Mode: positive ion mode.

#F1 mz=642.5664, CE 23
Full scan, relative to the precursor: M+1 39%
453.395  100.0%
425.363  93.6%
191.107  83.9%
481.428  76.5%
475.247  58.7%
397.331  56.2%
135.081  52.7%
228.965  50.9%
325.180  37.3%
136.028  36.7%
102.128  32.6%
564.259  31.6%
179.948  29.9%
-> Ion formula C38H76NO6+; adduct and structure open. Class: Glycerolipids. (p = 1.00). It comes off at 20.3 min.
Assigned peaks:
m/z 453.395 C28H53O4+
m/z 425.363 C26H49O4+
m/z 397.331 C24H45O4+
m/z 191.107 C12H15O2+
m/z 135.081 C9H11O+

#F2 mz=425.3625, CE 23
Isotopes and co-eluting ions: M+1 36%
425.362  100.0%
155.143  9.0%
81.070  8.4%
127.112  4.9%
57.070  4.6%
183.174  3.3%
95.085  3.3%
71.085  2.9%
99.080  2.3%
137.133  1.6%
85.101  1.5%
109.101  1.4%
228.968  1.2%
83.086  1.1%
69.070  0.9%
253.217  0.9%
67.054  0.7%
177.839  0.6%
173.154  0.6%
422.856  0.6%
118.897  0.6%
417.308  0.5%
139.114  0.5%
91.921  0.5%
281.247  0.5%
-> Ion formula C26H49O4+; adduct and structure open. May be an in-source fragment. (p = 1.00). It comes off at 19.8 min.
Assigned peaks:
m/z 425.362 C26H49O4+ (precursor)
m/z 281.247 C18H33O2+
m/z 253.217 C16H29O2+
m/z 183.174 C12H23O+
m/z 173.154 C10H21O2+
m/z 155.143 C10H19O+
m/z 137.133 C10H17+
m/z 127.112 C8H15O+
m/z 109.101 C8H13+
m/z 99.080 C6H11O+
m/z 95.085 C7H11+
m/z 85.101 C6H13+
m/z 83.086 C6H11+
m/z 81.070 C6H9+
m/z 71.085 C5H11+
m/z 69.070 C5H9+
m/z 67.054 C5H7+
m/z 57.070 C4H9+

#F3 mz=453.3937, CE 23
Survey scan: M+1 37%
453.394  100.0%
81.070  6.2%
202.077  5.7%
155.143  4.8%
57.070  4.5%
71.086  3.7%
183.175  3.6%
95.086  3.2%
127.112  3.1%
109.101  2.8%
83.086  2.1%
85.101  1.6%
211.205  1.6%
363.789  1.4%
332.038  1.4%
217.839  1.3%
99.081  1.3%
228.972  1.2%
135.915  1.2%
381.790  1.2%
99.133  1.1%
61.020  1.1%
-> Ion formula C28H53O4+; adduct and structure open. May be an in-source fragment. (p = 0.94). It comes off at 20.0 min.
Assigned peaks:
m/z 453.394 C28H53O4+ (precursor)
m/z 211.205 C14H27O+
m/z 183.175 C12H23O+
m/z 155.143 C10H19O+
m/z 127.112 C8H15O+
m/z 109.101 C8H13+
m/z 99.081 C6H11O+
m/z 95.086 C7H11+
m/z 85.101 C6H13+
m/z 83.086 C6H11+
m/z 81.070 C6H9+
m/z 71.086 C5H11+
m/z 57.070 C4H9+

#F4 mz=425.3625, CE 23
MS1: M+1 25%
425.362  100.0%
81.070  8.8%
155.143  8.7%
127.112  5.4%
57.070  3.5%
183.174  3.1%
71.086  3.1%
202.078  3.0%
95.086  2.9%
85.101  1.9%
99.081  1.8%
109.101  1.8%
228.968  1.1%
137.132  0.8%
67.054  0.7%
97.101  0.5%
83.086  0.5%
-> Ion formula C26H49O4+; adduct and structure open. May be an in-source fragment. (p = 1.00). It comes off at 20.2 min.
Assigned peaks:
m/z 425.362 C26H49O4+ (precursor)
m/z 183.174 C12H23O+
m/z 155.143 C10H19O+
m/z 137.132 C10H17+
m/z 127.112 C8H15O+
m/z 109.101 C8H13+
m/z 99.081 C6H11O+
m/z 97.101 C7H13+
m/z 95.086 C7H11+
m/z 85.101 C6H13+
m/z 83.086 C6H11+
m/z 81.070 C6H9+
m/z 71.086 C5H11+
m/z 67.054 C5H7+
m/z 57.070 C4H9+

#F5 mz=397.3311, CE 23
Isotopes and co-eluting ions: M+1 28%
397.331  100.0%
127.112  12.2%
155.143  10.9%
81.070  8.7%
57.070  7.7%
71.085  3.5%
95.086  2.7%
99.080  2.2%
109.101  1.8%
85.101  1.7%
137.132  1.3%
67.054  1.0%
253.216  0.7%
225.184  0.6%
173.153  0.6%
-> Ion formula C24H45O4+; adduct and structure open. Class: Fatty Acyls. May be an in-source fragment. (p = 0.99). It comes off at 19.9 min.
Assigned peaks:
m/z 397.331 C24H45O4+ (precursor)
m/z 253.216 C16H29O2+
m/z 225.184 C14H25O2+
m/z 173.153 C10H21O2+
m/z 155.143 C10H19O+
m/z 137.132 C10H17+
m/z 127.112 C8H15O+
m/z 109.101 C8H13+
m/z 99.080 C6H11O+
m/z 95.086 C7H11+
m/z 85.101 C6H13+
m/z 81.070 C6H9+
m/z 71.085 C5H11+
m/z 67.054 C5H7+
m/z 57.070 C4H9+

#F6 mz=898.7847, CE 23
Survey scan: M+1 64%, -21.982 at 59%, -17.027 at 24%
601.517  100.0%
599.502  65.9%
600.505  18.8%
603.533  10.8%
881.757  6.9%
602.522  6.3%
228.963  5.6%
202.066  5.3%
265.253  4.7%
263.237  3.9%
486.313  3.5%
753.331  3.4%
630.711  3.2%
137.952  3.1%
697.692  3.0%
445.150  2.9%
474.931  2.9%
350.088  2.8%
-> triacylglycerol; TG 54:5; C57H100O6; [M+NH4]+. It comes off at 19.8 min.
Assigned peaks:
m/z 881.757 C57H101O6+
m/z 603.533 C39H71O4+
m/z 601.517 C39H69O4+
m/z 599.502 C39H67O4+
m/z 265.253 C18H33O+
m/z 202.066 C15H8N+

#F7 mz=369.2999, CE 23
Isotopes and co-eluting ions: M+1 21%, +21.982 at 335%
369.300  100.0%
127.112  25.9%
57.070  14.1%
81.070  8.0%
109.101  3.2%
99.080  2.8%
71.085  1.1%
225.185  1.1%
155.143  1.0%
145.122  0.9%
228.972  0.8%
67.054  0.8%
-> Ion formula C22H41O4+; adduct and structure open. Class: Fatty Acyls. May be an in-source fragment. (p = 1.00). It comes off at 19.8 min.
Assigned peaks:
m/z 369.300 C22H41O4+ (precursor)
m/z 225.185 C14H25O2+
m/z 155.143 C10H19O+
m/z 127.112 C8H15O+
m/z 109.101 C8H13+
m/z 99.080 C6H11O+
m/z 81.070 C6H9+
m/z 71.085 C5H11+
m/z 57.070 C4H9+

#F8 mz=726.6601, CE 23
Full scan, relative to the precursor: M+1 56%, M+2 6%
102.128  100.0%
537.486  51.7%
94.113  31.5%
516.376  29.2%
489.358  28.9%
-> Ion formula C44H88NO6+; adduct and structure open. Class: Glycerolipids. (p = 0.94). It comes off at 19.9 min.
Assigned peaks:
m/z 537.486 C34H65O4+

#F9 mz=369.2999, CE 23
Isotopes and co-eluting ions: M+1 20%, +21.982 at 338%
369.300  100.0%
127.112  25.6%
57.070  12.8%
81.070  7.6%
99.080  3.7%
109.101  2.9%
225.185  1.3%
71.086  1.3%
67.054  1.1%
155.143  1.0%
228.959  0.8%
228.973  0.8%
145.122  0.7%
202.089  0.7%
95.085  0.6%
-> Ion formula C22H41O4+; adduct and structure open. Class: Fatty Acyls. May be an in-source fragment. (p = 1.00). It comes off at 20.2 min.
Assigned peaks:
m/z 369.300 C22H41O4+ (precursor)
m/z 225.185 C14H25O2+
m/z 127.112 C8H15O+
m/z 109.101 C8H13+
m/z 99.080 C6H11O+
m/z 81.070 C6H9+
m/z 71.086 C5H11+
m/z 67.054 C5H7+
m/z 57.070 C4H9+

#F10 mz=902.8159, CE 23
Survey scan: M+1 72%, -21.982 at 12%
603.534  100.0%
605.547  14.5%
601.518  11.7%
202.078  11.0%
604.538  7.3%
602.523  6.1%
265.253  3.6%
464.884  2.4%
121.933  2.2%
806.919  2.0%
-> triacylglycerol; TG 54:3; C57H104O6; [M+NH4]+. Sum composition; the individual chains are not resolved. It comes off at 19.9 min.
Assigned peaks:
m/z 603.534 C39H71O4+
m/z 601.518 C39H69O4+
m/z 202.078 C16H10+•

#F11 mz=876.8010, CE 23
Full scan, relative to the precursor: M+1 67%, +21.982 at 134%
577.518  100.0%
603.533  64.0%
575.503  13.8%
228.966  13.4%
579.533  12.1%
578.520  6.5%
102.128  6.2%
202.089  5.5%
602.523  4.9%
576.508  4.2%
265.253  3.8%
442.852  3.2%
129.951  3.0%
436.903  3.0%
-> Lipid: TG 52:2 (C55H102O6, [M+NH4]+). Only the total of carbons and double bonds is known. It comes off at 20.0 min.
Assigned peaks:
m/z 603.533 C39H71O4+
m/z 579.533 C37H71O4+
m/z 577.518 C37H69O4+
m/z 575.503 C37H67O4+
m/z 102.128 C6H16N+

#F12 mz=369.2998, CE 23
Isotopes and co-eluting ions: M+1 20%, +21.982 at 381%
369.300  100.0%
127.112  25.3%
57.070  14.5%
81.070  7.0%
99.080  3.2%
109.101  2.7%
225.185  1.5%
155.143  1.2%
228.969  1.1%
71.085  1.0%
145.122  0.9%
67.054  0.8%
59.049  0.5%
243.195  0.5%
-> Ion formula C22H41O4+; adduct and structure open. Class: Fatty Acyls. May be an in-source fragment. (p = 1.00). It comes off at 20.0 min.
Assigned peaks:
m/z 369.300 C22H41O4+ (precursor)
m/z 225.185 C14H25O2+
m/z 155.143 C10H19O+
m/z 127.112 C8H15O+
m/z 109.101 C8H13+
m/z 99.080 C6H11O+
m/z 81.070 C6H9+
m/z 57.070 C4H9+

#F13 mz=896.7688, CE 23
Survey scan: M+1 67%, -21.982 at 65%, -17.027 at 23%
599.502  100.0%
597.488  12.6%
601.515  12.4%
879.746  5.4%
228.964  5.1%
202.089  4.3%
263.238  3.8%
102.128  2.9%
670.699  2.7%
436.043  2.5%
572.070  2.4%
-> Lipid: TG 54:6 (C57H98O6, [M+NH4]+). It comes off at 20.1 min.
Assigned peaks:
m/z 879.746 C57H99O6+
m/z 599.502 C39H67O4+
m/z 597.488 C39H65O4+

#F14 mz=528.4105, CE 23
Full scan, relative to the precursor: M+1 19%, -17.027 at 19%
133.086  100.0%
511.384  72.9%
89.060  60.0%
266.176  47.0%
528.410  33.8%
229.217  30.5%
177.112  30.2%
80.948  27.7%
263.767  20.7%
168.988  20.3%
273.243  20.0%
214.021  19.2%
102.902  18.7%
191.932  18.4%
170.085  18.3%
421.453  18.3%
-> Ion formula C26H58NO9+; adduct and structure open. Class: Organooxygen compounds. (p = 0.98). It comes off at 19.9 min.
Assigned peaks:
m/z 528.410 C26H58NO9+ (precursor)
m/z 511.384 C26H55O9+
m/z 273.243 C16H33O3+
m/z 266.176 C15H24NO3+
m/z 229.217 C14H29O2+
m/z 177.112 C8H17O4+
m/z 133.086 C6H13O3+
m/z 89.060 C4H9O2+

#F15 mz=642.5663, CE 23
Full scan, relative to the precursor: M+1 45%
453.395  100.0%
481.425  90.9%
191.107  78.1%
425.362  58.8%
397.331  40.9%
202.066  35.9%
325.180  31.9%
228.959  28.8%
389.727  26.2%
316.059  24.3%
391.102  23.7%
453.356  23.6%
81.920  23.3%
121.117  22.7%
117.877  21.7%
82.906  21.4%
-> Tentative composition C38H76NO6+. It comes off at 20.1 min.
Assigned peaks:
m/z 481.425 C30H57O4+
m/z 453.395 C28H53O4+
m/z 425.362 C26H49O4+
m/z 397.331 C24H45O4+
m/z 191.107 C12H15O2+

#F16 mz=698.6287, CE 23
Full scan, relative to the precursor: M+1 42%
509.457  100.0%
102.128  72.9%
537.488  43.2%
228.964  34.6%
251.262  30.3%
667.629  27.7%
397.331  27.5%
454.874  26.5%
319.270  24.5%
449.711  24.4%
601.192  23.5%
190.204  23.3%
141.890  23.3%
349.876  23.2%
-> Ion formula C42H84NO6+; adduct and structure open. Class: Glycerolipids. (p = 0.95). It comes off at 19.7 min.
Assigned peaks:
m/z 537.488 C34H65O4+
m/z 509.457 C32H61O4+
m/z 397.331 C24H45O4+

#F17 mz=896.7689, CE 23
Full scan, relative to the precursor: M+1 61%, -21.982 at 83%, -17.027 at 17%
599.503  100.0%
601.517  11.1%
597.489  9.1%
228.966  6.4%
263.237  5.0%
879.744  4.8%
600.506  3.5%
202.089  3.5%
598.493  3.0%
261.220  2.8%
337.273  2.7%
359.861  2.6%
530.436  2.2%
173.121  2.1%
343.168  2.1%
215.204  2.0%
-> Level 3: TG 54:6 | C57H98O6 | [M+NH4]+. It comes off at 19.8 min.
Assigned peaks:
m/z 879.744 C57H99O6+
m/z 599.503 C39H67O4+
m/z 597.489 C39H65O4+
m/z 263.237 C18H31O+

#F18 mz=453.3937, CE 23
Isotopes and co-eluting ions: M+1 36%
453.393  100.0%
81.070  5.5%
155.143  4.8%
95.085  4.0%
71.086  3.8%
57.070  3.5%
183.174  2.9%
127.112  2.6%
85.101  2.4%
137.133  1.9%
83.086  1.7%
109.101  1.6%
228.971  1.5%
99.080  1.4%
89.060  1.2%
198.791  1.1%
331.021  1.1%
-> Ion formula C28H53O4+; adduct and structure open. May be an in-source fragment. (p = 0.94). It comes off at 20.2 min.
Assigned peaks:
m/z 453.393 C28H53O4+ (precursor)
m/z 183.174 C12H23O+
m/z 155.143 C10H19O+
m/z 137.133 C10H17+
m/z 127.112 C8H15O+
m/z 109.101 C8H13+
m/z 99.080 C6H11O+
m/z 95.085 C7H11+
m/z 85.101 C6H13+
m/z 83.086 C6H11+
m/z 81.070 C6H9+
m/z 71.086 C5H11+
m/z 57.070 C4H9+

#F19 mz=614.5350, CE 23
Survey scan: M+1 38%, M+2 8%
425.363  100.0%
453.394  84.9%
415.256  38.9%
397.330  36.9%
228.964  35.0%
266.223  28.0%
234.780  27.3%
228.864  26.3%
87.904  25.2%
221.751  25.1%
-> Tentative composition C36H72NO6+. It comes off at 20.2 min.
Assigned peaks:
m/z 453.394 C28H53O4+
m/z 425.363 C26H49O4+
m/z 397.330 C24H45O4+

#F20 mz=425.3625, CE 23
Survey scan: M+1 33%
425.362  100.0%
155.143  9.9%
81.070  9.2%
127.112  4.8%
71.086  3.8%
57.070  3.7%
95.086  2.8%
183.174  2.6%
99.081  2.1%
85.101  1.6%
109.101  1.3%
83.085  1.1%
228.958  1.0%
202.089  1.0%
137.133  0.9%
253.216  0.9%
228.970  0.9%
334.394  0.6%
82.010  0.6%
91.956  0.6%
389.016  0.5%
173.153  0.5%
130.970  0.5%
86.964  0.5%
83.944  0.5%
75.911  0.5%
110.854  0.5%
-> Ion formula C26H49O4+; adduct and structure open. May be an in-source fragment. (p = 1.00). It comes off at 20.0 min.
Assigned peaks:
m/z 425.362 C26H49O4+ (precursor)
m/z 253.216 C16H29O2+
m/z 183.174 C12H23O+
m/z 173.153 C10H21O2+
m/z 155.143 C10H19O+
m/z 137.133 C10H17+
m/z 127.112 C8H15O+
m/z 109.101 C8H13+
m/z 99.081 C6H11O+
m/z 95.086 C7H11+
m/z 85.101 C6H13+
m/z 83.085 C6H11+
m/z 81.070 C6H9+
m/z 71.086 C5H11+
m/z 57.070 C4H9+

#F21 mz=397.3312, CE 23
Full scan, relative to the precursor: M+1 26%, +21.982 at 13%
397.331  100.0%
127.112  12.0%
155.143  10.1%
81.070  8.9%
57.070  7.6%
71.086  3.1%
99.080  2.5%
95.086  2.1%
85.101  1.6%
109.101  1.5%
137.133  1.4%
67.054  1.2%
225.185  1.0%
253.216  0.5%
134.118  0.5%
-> Ion formula C24H45O4+; adduct and structure open. Class: Fatty Acyls. May be an in-source fragment. (p = 0.99). It comes off at 20.1 min.
Assigned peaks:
m/z 397.331 C24H45O4+ (precursor)
m/z 253.216 C16H29O2+
m/z 225.185 C14H25O2+
m/z 155.143 C10H19O+
m/z 137.133 C10H17+
m/z 127.112 C8H15O+
m/z 109.101 C8H13+
m/z 99.080 C6H11O+
m/z 95.086 C7H11+
m/z 85.101 C6H13+
m/z 81.070 C6H9+
m/z 71.086 C5H11+
m/z 67.054 C5H7+
m/z 57.070 C4H9+

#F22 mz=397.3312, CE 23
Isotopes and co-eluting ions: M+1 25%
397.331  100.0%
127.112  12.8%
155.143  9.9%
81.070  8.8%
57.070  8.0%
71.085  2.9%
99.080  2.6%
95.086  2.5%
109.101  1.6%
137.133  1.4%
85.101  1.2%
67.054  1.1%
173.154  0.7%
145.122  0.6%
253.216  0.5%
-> Ion formula C24H45O4+; adduct and structure open. Class: Fatty Acyls. May be an in-source fragment. (p = 0.99). It comes off at 19.8 min.
Assigned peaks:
m/z 397.331 C24H45O4+ (precursor)
m/z 253.216 C16H29O2+
m/z 173.154 C10H21O2+
m/z 155.143 C10H19O+
m/z 145.122 C8H17O2+
m/z 137.133 C10H17+
m/z 127.112 C8H15O+
m/z 109.101 C8H13+
m/z 99.080 C6H11O+
m/z 95.086 C7H11+
m/z 85.101 C6H13+
m/z 81.070 C6H9+
m/z 71.085 C5H11+
m/z 67.054 C5H7+
m/z 57.070 C4H9+

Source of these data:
Organism: Homo sapiens
MS platform: Thermo Orbitrap Exploris 240
Material: cultured fibroblast cells
Time: 24 hours post infection
Treatment: HCMV infection (TB40/E-GFP)
Strain: HFF-hTERT fibroblasts
Run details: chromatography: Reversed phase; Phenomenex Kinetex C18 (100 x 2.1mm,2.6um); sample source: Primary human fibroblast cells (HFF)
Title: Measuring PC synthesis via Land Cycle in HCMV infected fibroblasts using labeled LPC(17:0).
